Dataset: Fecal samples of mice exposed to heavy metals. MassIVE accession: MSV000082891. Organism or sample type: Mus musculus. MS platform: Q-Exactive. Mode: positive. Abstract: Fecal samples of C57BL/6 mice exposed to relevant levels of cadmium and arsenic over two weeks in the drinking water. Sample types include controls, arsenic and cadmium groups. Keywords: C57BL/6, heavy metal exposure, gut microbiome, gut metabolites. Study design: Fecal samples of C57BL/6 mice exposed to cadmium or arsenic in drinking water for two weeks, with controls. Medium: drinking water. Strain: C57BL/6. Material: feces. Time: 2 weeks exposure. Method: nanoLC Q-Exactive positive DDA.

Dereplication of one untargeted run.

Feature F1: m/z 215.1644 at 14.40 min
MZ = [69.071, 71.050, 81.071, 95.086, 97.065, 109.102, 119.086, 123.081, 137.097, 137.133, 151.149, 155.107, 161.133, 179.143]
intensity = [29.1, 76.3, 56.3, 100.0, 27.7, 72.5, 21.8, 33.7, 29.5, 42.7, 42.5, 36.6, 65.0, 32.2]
ann = ["C5H9+", "C4H7O+", "C6H9+", "C7H11+", "C6H9O+", "C8H13+", "C9H11+ (loss of C3H12O3)", "", "C9H13O+ (loss of C3H10O2)", "C10H17+ (loss of C2H6O3)", "", "", "C12H17+ (loss of 3 H2O)", "C12H19O+ (loss of 2 H2O)"]
Result: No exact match. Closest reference: 3-Hydroxydecanoic acid, CCCCCCCC(O)CC(=O)O ([M+H]+ 189.1485), shifted by +26.0157 (+C2H2). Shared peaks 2, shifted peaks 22. That gives C12H22O3 ([M+H]+). Treat the relationship as a lead only.

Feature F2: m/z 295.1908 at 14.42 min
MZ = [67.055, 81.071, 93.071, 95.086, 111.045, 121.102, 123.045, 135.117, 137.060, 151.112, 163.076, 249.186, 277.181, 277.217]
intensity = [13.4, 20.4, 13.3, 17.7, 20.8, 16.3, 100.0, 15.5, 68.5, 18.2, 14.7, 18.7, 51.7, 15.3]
ann = ["C5H7+", "C6H9+", "C7H9+", "C7H11+", "C6H7O2+", "C9H13+", "C7H7O2+", "C10H15+", "C8H9O2+", "C10H15O+", "", "C16H25O2+ (loss of CH2O2)", "C17H25O3+ (loss of H2O)", ""]
Result: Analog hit: FA 18:2;O3 | [M+H-2H2O]+ | delta +1.9793 | +O -CH2. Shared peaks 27, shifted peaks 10. That gives C17H27O4+. The formula is firmer than the structure.

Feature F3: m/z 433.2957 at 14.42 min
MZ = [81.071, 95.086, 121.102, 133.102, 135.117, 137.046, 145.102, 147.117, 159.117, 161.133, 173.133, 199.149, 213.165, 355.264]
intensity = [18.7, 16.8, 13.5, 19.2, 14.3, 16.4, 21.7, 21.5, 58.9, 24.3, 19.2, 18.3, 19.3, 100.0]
ann = ["C6H9+", "C7H11+", "C9H13+", "C10H13+", "C10H15+", "", "C11H13+", "C11H15+", "C12H15+", "C12H17+", "C13H17+", "C15H19+", "C16H21+", "C24H35O2+ (loss of C2H6O3)"]
Result: The ion is C26H41O5+.

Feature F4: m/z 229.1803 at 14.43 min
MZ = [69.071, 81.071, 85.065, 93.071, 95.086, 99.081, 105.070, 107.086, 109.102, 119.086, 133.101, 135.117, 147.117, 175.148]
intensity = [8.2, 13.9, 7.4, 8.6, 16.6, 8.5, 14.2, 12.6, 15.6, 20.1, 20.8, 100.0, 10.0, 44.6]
ann = ["C5H9+", "C6H9+", "C5H9O+", "C7H9+", "C7H11+", "C6H11O+", "C8H9+", "C8H11+", "C8H13+", "C9H11+", "C10H13+ (loss of C3H12O3)", "C10H15+ (loss of C3H10O3)", "C11H15+ (loss of C2H10O3)", "C13H19+ (loss of 3 H2O)"]
Result: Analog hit: 12-Hydroxy lauric acid | O=C(O)CCCCCCCCCCCO | [M+H]+ | delta +12.0000 | +C. (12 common, 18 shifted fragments) Formula C13H24O3, [M+H]+. Treat the relationship as a lead only.

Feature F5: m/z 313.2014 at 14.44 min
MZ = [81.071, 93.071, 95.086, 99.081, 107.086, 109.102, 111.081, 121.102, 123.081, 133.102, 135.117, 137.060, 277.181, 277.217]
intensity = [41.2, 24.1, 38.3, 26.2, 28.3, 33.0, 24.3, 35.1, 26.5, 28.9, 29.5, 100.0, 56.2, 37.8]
ann = ["C6H9+", "C7H9+", "C7H11+", "C6H11O+", "C8H11+", "C8H13+", "C7H11O+", "C9H13+", "C8H11O+", "C10H13+", "C10H15+", "C8H9O2+", "C17H25O3+ (loss of 2 H2O)", ""]
Result: Best ion formula, uncertain: C17H29O5+.

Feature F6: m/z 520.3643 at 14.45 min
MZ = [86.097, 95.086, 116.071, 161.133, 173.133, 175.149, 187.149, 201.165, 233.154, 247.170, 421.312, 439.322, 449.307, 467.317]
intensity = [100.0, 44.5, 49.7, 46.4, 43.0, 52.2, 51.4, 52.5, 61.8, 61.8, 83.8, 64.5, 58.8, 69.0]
ann = ["", "C7H11+", "", "C12H17+", "C13H17+", "C13H19+", "C14H19+", "C15H21+", "C15H21O2+", "C16H23O2+", "C29H41O2+ (loss of CH9NO4)", "C29H43O3+ (loss of CH7NO3)", "C30H41O3+ (loss of H9NO3)", "C30H43O4+ (loss of 2 H2O + NH3)"]
Result: The ion is C30H50NO6+.

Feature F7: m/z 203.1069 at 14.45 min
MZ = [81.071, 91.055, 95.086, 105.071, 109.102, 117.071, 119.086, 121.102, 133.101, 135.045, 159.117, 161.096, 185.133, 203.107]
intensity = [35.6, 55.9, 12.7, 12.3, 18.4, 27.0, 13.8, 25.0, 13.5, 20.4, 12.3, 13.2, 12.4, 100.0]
ann = ["C6H9+", "C7H7+", "C7H11+", "C8H9+ (loss of C5H6O2)", "", "C9H9+ (loss of C4H6O2)", "C9H11+ (loss of C4H4O2)", "C9H13+ (loss of C4H2O2)", "C10H13+ (loss of C3H2O2)", "C8H7O2+ (loss of C5H8)", "C12H15+ (loss of CO2)", "C11H13O+ (loss of C2H2O)", "", "precursor"]
Result: The ion is C13H15O2+.

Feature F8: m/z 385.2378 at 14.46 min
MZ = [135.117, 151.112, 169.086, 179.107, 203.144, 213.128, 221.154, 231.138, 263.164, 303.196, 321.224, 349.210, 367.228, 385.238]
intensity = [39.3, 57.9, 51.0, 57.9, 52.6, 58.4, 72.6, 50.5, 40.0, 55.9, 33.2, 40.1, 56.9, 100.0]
ann = ["C10H15+", "C10H15O+", "C9H13O3+", "C11H15O2+", "C14H19O+", "C15H17O+", "C14H21O2+", "C15H19O2+", "C16H23O3+", "C19H27O3+ (loss of C5H6O)", "C23H29O+ (loss of CH2O2 + H2O)", "", "C24H31O3+ (loss of H2O)", "precursor"]
Result: The ion is C24H33O4+.

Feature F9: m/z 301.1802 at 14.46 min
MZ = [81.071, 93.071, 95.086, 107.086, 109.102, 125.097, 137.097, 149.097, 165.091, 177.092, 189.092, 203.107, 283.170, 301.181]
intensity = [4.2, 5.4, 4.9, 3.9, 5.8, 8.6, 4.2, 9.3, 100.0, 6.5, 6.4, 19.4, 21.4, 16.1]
ann = ["C6H9+", "C7H9+", "C7H11+", "", "C8H13+", "C8H13O+", "C9H13O+", "C10H13O+", "C10H13O2+", "C11H13O2+", "C12H13O2+", "C13H15O2+ (loss of C6H10O)", "C19H23O2+ (loss of H2O)", "precursor"]
Result: The ion is C19H25O3+.

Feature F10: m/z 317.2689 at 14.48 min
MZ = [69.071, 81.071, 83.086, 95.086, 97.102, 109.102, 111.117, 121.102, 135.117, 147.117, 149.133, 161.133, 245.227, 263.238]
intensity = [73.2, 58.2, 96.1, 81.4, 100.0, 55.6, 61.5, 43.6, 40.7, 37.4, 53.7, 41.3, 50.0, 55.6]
ann = ["C5H9+", "C6H9+", "C6H11+", "C7H11+", "C7H13+", "C8H13+", "C8H15+", "C9H13+", "C10H15+", "C11H15+", "C11H17+", "C12H17+", "C18H29+ (loss of H8O4)", "C18H31O+ (loss of 3 H2O)"]
Result: Ion C18H37O4+, likely [M+H]+ of C18H36O4; structure open.

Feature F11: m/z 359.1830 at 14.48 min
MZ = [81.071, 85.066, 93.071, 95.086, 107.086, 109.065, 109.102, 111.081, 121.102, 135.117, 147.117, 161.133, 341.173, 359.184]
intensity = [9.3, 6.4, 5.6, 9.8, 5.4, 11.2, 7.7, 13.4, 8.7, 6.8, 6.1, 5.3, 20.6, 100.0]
ann = ["C6H9+", "C5H9O+", "C7H9+", "C7H11+", "C8H11+", "C7H9O+", "C8H13+", "C7H11O+", "C9H13+", "C10H15+", "C11H15+", "C12H17+", "C19H26NaO4+ (loss of H2O)", "precursor"]
Result: Ion C19H28NaO5+, likely [M+Na]+ of C19H28O5; structure open.

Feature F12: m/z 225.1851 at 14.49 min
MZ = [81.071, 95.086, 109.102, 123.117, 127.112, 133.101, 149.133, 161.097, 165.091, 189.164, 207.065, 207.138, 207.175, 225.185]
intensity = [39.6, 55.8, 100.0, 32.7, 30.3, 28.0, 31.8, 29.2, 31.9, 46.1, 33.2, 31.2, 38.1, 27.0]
ann = ["C6H9+", "C7H11+", "C8H13+", "C9H15+", "C8H15O+ (loss of C6H10O)", "", "C11H17+ (loss of C3H8O2)", "", "", "C14H21+ (loss of 2 H2O)", "", "", "C14H23O+ (loss of H2O)", "precursor"]
Result: The ion is C14H25O2+.

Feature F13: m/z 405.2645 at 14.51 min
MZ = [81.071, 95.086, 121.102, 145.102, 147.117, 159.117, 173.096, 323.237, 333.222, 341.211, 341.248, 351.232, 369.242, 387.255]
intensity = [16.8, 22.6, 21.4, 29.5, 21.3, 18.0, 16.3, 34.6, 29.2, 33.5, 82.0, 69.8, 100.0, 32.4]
ann = ["C6H9+", "C7H11+", "C9H13+", "C11H13+", "C11H15+", "C12H15+", "C12H13O+", "", "C24H29O+ (loss of H8O4)", "", "C23H33O2+ (loss of CH2O2 + H2O)", "C24H31O2+ (loss of 3 H2O)", "C24H33O3+ (loss of 2 H2O)", "C24H35O4+ (loss of H2O)"]
Result: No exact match. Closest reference: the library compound, CC(CCC(=O)O)C1CCC2C3C(=O)C(O)C4CC(O)CCC4(C)C3CCC12C ([M+H]+ 407.2792), shifted by -2.0157 (-H2). (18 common, 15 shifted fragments) That gives C24H36O5 ([M+H]+). The scaffold is a hypothesis.

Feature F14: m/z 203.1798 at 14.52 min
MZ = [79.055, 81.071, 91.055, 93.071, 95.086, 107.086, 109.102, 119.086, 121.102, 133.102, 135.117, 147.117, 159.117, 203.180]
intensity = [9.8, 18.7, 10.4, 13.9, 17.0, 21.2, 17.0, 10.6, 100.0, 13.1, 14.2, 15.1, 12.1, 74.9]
ann = ["C6H7+", "C6H9+", "C7H7+", "C7H9+", "C7H11+", "C8H11+ (loss of C7H12)", "C8H13+ (loss of C7H10)", "C9H11+ (loss of C6H12)", "C9H13+ (loss of C6H10)", "C10H13+ (loss of C5H10)", "C10H15+ (loss of C5H8)", "C11H15+ (loss of C4H8)", "C12H15+ (loss of C3H8)", "precursor"]
Result: The ion is C15H23+.

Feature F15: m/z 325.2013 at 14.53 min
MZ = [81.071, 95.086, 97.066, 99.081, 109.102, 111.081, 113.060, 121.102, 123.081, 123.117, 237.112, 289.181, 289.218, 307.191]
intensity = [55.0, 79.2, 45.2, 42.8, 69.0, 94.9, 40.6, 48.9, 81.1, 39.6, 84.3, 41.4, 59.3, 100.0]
ann = ["C6H9+", "C7H11+", "C6H9O+", "C6H11O+", "C8H13+", "C7H11O+", "C6H9O2+", "C9H13+", "C8H11O+", "C9H15+", "C13H17O4+ (loss of C5H12O)", "C18H25O3+ (loss of 2 H2O)", "", "C18H27O4+ (loss of H2O)"]
Result: The ion is C18H29O5+.

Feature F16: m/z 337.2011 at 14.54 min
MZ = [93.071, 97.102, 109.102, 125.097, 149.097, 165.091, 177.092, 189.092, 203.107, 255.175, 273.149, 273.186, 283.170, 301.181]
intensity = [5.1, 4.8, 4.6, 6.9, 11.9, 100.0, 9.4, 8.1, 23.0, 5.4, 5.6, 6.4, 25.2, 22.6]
ann = ["C7H9+", "C7H13+", "C8H13+", "C8H13O+", "C10H13O+", "C10H13O2+", "C11H13O2+", "C12H13O2+", "C13H15O2+", "C18H23O+ (loss of CH6O4)", "C17H21O3+ (loss of C2H8O2)", "C18H25O2+ (loss of CH2O2 + H2O)", "C19H23O2+ (loss of 3 H2O)", "C19H25O3+ (loss of 2 H2O)"]
Result: The ion is C19H29O5+.

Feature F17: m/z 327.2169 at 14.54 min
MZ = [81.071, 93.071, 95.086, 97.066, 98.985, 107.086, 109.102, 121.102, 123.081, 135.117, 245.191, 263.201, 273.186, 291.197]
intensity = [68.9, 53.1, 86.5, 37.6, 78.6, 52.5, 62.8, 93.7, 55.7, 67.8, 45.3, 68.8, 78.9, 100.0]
ann = ["C6H9+", "C7H9+", "C7H11+", "C6H9O+", "", "C8H11+", "C8H13+", "C9H13+", "C8H11O+", "C10H15+", "C17H25O+ (loss of CH6O4)", "", "C18H25O2+ (loss of 3 H2O)", "C18H27O3+ (loss of 2 H2O)"]
Result: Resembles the [M+H-H2O]+ spectrum of FA 18:2;O3 (m/z 311.2217); the precursor differs by +O. (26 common, 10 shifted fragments) Ion formula C18H31O5+. The scaffold is a hypothesis.

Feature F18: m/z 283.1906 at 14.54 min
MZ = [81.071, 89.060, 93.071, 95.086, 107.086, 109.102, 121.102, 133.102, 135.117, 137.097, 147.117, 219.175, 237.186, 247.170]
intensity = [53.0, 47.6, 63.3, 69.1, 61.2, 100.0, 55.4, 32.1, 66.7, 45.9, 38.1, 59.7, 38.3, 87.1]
ann = ["C6H9+", "", "C7H9+", "C7H11+", "C8H11+", "C8H13+", "C9H13+", "C10H13+", "C10H15+", "C9H13O+", "C11H15+", "", "", "C16H23O2+ (loss of 2 H2O)"]
Result: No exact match. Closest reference: FA 18:2;O3 ([M+H-H2O]+ 311.2217), shifted by -28.0313 (-C2H4). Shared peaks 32, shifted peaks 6. Ion formula C16H27O4+. Treat the relationship as a lead only.

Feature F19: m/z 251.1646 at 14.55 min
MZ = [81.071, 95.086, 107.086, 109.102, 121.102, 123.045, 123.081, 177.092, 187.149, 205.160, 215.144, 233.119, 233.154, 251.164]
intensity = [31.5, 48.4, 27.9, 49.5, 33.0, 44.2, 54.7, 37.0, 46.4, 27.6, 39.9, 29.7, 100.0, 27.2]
ann = ["C6H9+", "C7H11+", "C8H11+", "C8H13+", "C9H13+", "C7H7O2+", "C8H11O+", "C11H13O2+ (loss of C4H10O)", "C14H19+ (loss of CH2O2 + H2O)", "", "C15H19O+ (loss of 2 H2O)", "", "C15H21O2+ (loss of H2O)", "precursor"]
Result: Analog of Walleminone (C=C1CC(O)C(O)C(C)C(=O)CC2C1CC2(C)C); mass difference -2.0157, -H2. (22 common, 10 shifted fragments) Formula C15H22O3, [M+H]+. Treat the relationship as a lead only.

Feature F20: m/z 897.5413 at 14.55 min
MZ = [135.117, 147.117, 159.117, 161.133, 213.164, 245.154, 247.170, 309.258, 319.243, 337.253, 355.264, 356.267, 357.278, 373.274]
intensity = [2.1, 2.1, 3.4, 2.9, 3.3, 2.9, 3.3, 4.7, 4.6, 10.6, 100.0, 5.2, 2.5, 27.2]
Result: Not annotated.

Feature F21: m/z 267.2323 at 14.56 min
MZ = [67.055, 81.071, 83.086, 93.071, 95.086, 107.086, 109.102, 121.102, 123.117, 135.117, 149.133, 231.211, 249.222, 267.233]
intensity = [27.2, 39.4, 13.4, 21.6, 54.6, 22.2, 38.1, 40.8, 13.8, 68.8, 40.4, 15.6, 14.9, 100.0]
ann = ["C5H7+", "C6H9+", "C6H11+", "C7H9+", "C7H11+", "C8H11+", "C8H13+", "C9H13+", "C9H15+", "C10H15+", "C11H17+", "C17H27+ (loss of 2 H2O)", "C17H29O+ (loss of H2O)", "precursor"]
Result: The ion is C17H31O2+.

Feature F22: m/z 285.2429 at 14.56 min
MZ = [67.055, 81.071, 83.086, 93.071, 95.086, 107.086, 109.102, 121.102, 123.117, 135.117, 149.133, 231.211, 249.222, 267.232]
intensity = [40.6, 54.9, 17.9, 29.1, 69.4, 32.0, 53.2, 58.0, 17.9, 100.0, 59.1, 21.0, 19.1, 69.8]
ann = ["C5H7+", "C6H9+", "C6H11+", "C7H9+", "C7H11+", "C8H11+", "C8H13+", "C9H13+", "C9H15+", "C10H15+", "C11H17+", "C17H27+ (loss of 3 H2O)", "C17H29O+ (loss of 2 H2O)", "C17H31O2+ (loss of H2O)"]
Result: Ion C17H33O3+, likely [M+H]+ of C17H32O3; structure open.

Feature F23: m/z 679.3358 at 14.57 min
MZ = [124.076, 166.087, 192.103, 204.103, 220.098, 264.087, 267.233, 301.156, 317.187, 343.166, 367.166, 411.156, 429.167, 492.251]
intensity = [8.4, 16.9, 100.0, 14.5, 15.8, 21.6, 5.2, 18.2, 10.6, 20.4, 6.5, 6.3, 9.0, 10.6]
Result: No annotation.

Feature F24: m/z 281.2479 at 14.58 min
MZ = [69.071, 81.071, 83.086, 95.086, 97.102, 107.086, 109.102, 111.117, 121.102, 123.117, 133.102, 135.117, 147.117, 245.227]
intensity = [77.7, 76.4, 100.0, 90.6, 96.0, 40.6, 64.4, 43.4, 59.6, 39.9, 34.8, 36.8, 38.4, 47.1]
ann = ["C5H9+", "C6H9+", "C6H11+", "C7H11+", "C7H13+", "C8H11+", "C8H13+", "C8H15+", "C9H13+", "C9H15+", "C10H13+", "C10H15+", "C11H15+", "C18H29+ (loss of 2 H2O)"]
Result: The ion is C18H33O2+.

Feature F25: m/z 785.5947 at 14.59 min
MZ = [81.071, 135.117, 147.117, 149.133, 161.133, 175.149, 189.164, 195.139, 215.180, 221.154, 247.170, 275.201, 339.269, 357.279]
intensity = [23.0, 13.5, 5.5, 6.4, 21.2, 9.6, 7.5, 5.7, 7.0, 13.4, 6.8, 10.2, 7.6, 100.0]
ann = ["C6H9+", "C10H15+", "C11H15+", "C11H17+", "C12H17+", "C13H19+", "C14H21+", "C12H19O2+", "C16H23+", "C14H21O2+", "C16H23O2+", "C18H27O2+", "C24H35O+", "C24H37O2+"]
Result: The ion is C48H81O8+.
Chance of each structure for C24H40O4 [2M+H]+: Hyodeoxycholic acid, CC(CCC(=O)O)C1CCC2C3CC(O)C4CC(O)CCC4(C)C3CCC12C: 0.30; ChenoDeoxyCholic acid, CC(CCC(=O)O)C1CCC2C3C(O)CC4CC(O)CCC4(C)C3CCC12C: 0.12; CC(CCC(=O)O)C1CCC2C3CCC4CC(O)CCC4(C)C3C(O)CC12C: 0.04; none of these: 0.54

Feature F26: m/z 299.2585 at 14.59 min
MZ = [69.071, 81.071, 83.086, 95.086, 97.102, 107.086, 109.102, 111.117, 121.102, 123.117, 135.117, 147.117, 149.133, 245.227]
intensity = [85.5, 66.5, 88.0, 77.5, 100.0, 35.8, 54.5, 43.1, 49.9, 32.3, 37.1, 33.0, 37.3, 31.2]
ann = ["C5H9+", "C6H9+", "C6H11+", "C7H11+", "C7H13+", "C8H11+", "C8H13+", "C8H15+", "C9H13+", "C9H15+", "C10H15+", "C11H15+", "C11H17+", "C18H29+ (loss of 3 H2O)"]
Result: The ion is C18H35O3+.

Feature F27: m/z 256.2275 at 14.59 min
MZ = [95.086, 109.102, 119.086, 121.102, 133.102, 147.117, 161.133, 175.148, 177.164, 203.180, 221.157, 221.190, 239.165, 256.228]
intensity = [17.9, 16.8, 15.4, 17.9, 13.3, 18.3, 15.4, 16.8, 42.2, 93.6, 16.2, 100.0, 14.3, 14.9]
ann = ["C7H11+", "C8H13+", "C9H11+", "C9H13+", "C10H13+", "", "C12H17+ (loss of C3H13NO2)", "C13H19+ (loss of C2H11NO2)", "C13H21+ (loss of C2H9NO2)", "C15H23+ (loss of 2 H2O + NH3)", "", "C15H25O+ (loss of H2O + NH3)", "", "precursor"]
Result: The ion is C15H30NO2+.

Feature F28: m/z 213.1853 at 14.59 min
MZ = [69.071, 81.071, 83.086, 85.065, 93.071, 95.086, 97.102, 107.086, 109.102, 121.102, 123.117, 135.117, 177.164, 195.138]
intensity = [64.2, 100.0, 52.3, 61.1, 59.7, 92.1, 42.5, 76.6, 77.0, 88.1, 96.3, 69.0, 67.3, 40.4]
ann = ["C5H9+", "C6H9+", "C6H11+", "C5H9O+", "C7H9+", "C7H11+", "C7H13+", "C8H11+", "C8H13+", "", "C9H15+ (loss of C4H10O2)", "C10H15+ (loss of C3H10O2)", "C13H21+ (loss of 2 H2O)", ""]
Result: Ion C13H25O2+, likely [M+H]+ of C13H24O2; structure open.

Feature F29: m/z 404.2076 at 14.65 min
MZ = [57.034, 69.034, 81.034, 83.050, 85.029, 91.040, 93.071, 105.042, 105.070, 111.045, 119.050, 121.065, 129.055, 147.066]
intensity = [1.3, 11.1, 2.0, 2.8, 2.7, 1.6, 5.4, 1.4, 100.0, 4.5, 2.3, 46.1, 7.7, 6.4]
ann = ["", "C4H5O+", "", "", "", "", "C7H9+", "", "C8H9+", "C6H7O2+", "", "C8H9O+", "C6H9O3+", "C6H11O4+"]
Result: Ion C22H30NO6+, likely [M+NH4]+ of C22H26O6; structure open.
Chance of each structure for C22H26O6 [M+NH4]+: Cc1ccc(C2OC3COC(c4ccc(C)cc4)OC3C(C(O)CO)O2)cc1: 0.47; Cc1ccc(C2OCC(C(O)C(O)C3COC(c4ccc(C)cc4)O3)O2)cc1: 0.09; Cc1ccccc1C1OC2COC(c3ccccc3C)OC2C(C(O)CO)O1: 0.04; Cc1ccc(C2OCC(C3OC(c4ccc(C)cc4)OC3C(O)CO)O2)cc1: 0.03; none of these: 0.37

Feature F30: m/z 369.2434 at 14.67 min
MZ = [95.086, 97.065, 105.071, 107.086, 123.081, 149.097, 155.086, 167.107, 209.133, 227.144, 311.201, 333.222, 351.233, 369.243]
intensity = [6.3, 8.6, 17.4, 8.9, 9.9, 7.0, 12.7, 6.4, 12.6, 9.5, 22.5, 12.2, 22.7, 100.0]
ann = ["C7H11+", "C6H9O+", "C8H9+", "C8H11+", "C8H11O+", "C10H13O+", "C12H11+", "C10H15O2+", "C16H17+", "C16H19O+", "C21H27O2+ (loss of C3H6O)", "C24H29O+ (loss of 2 H2O)", "C24H31O2+ (loss of H2O)", "precursor"]
Result: The ion is C24H33O3+. Likely class: Steroids and steroid derivatives.
